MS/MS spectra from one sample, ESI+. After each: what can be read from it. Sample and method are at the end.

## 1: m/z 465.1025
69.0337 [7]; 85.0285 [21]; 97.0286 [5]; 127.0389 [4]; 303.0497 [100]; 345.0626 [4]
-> Peaks explained: 303.0497 C15H11O7+, 85.0285 C4H5O2+. Ion formula C21H21O12+; adduct and structure open. Likely class: Flavonoids. Confidence 1.00.

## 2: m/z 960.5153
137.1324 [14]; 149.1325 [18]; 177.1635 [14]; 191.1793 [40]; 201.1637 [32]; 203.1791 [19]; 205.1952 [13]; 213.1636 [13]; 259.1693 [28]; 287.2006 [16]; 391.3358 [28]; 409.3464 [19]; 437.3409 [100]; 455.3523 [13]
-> Fragments: 437.3409 C30H45O2+, 201.1637 C15H21+, 191.1793 C14H23+. Likely formula C47H74O19 ([M+NH4]+, ion C47H78NO19+). Likely class: Prenol lipids. Confidence 0.97.

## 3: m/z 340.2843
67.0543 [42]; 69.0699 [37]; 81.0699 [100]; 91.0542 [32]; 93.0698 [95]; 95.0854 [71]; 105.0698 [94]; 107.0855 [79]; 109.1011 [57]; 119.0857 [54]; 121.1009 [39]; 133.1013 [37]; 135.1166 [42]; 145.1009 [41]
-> Ion formula C20H38NO3+; adduct and structure open. Confidence 1.00.

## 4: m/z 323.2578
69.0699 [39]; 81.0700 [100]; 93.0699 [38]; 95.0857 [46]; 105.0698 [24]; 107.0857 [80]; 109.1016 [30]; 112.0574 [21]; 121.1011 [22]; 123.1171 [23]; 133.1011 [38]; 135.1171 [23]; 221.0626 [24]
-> Fragments: 107.0857 C8H11+, 95.0857 C7H11+, 81.0700 C6H9+, 69.0699 C5H9+. Ion formula C20H35O3+; adduct and structure open. Confidence 0.99.

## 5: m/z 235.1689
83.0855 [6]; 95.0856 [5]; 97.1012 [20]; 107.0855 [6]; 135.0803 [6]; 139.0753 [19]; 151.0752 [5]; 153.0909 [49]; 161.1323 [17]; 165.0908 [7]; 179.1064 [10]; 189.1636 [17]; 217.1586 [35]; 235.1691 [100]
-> Likely formula C15H22O2 ([M+H]+, ion C15H23O2+). Likely class: Prenol lipids. Confidence 0.96.
Ranked candidates for C15H22O2 [M+H]+: Valerenic acid, CC(=CC1CCC(C)C2CCC(C)=C12)C(=O)O: 38%; Eremophilenolide, CC1=C2CC3(C)C(C)CCCC3CC2OC1=O: 10%; not listed: 52%

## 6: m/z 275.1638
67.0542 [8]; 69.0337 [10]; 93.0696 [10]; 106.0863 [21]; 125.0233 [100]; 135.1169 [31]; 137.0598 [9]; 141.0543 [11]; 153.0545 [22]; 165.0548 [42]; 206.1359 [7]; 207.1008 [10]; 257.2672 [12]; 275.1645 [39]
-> Assigned ions: 165.0548 C9H9O3+, 125.0233 C6H5O3+. Ion formula C17H23O3+; adduct and structure open. Confidence 0.99.
Ranked candidates: Cc1c(O)cc(C2C(C)C=CC3CCCCC32)oc1=O as [M+H]+: 43%; CC=CC=CCCCCC=Cc1cc(O)c(C)c(=O)o1 as [M+H]+: 7%; CC=CC=CCCCCC=Cc1cc(OC)cc(=O)o1 as [M+H]+ (in silico): 5%; Sclerketide D, CC(=CC(C)C(C)O)CCC(O)Cc1cc(O)c(C)c(=O)o1 as [M+H-2H2O]+: 4%; not listed: 41%

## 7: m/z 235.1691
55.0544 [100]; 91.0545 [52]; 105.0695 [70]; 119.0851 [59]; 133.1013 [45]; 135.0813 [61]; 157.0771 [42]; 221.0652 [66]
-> Fragments: 135.0813 C9H11O+, 119.0851 C9H11+, 105.0695 C8H9+, 55.0544 C4H7+. Ion formula C15H23O2+; adduct and structure open. Confidence 0.91.
Ranked candidates: Coprinol, Cc1c(O)c2c(c(C)c1CCO)CC(C)(C)C2 as [M+H]+: 20%; 7-methylidene-10-oxo-4-propan-2-ylundec-5-enoic acid, C=C(C=CC(CCC(=O)O)C(C)C)CCC(C)=O as [M+H-H2O]+: 4%; not listed: 76%
